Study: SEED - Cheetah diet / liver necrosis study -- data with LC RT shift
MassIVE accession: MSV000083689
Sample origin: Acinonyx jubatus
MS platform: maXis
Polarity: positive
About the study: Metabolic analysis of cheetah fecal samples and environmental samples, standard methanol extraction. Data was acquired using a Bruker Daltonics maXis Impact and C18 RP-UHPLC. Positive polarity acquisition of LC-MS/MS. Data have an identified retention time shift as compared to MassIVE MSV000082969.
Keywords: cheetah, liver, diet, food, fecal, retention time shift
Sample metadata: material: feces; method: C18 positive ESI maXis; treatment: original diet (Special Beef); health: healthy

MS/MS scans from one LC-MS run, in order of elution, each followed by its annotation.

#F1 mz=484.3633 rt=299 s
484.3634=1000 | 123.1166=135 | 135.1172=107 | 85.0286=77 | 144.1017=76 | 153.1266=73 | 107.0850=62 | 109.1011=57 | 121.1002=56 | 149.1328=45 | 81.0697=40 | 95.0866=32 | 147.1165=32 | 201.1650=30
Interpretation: Level 3: CAR 20:2;O2 | C27H49NO6 | [M+H]+. The places of the oxygens and of any double bond are not determined.
Assigned peaks: 81.0697 C6H9+; 85.0286 C4H5O2+; 107.0850 C8H11+; 109.1011 C8H13+; 123.1166 C9H15+; 135.1172 C10H15+; 144.1017 C7H14NO2+; 147.1165 C11H15+; 149.1328 C11H17+; 153.1266 C10H17O+; 484.3634 precursor

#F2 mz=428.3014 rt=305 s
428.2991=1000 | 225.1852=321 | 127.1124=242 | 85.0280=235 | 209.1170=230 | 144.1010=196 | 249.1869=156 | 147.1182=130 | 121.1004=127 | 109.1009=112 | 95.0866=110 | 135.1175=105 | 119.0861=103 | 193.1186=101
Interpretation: CAR 16:2;O2, C23H41NO6, [M+H]+; acylcarnitine by its class-specific fragments.
Assigned peaks: 85.0280 C4H5O2+; 109.1009 C8H13+; 119.0861 C9H11+; 121.1004 C9H13+; 127.1124 C8H15O+; 135.1175 C10H15+; 144.1010 C7H14NO2+; 209.1170 C12H17O3+; 225.1852 C14H25O2+; 428.2991 precursor

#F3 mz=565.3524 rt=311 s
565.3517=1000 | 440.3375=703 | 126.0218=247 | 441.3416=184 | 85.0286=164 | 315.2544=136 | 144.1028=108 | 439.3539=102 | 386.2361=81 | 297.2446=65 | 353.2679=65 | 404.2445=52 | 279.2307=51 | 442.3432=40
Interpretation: Likely formula C27H52N2O8S ([M+H]+, ion C27H53N2O8S+). Likely class: Fatty Acyls. Confidence 0.97.
Candidates for C27H52N2O8S [M+H]+, with the chance of each: C[N+](C)(C)CC(CC(=O)[O-])OC(=O)CCCCCCCCCCCCCCCCC(=O)NCCS(=O)(=O)O (in silico) (0.22); not listed (0.78)
Assigned peaks: 85.0286 C4H5O2+; 126.0218 C2H8NO3S+; 144.1028 C7H14NO2+; 353.2679 C21H37O4+; 386.2361 C20H36NO4S+ (loss of C7H17NO4); 439.3539 C25H47N2O4+ (loss of C2H6O4S); 440.3375 C25H46NO5+ (loss of C2H7NO3S); 565.3517 precursor
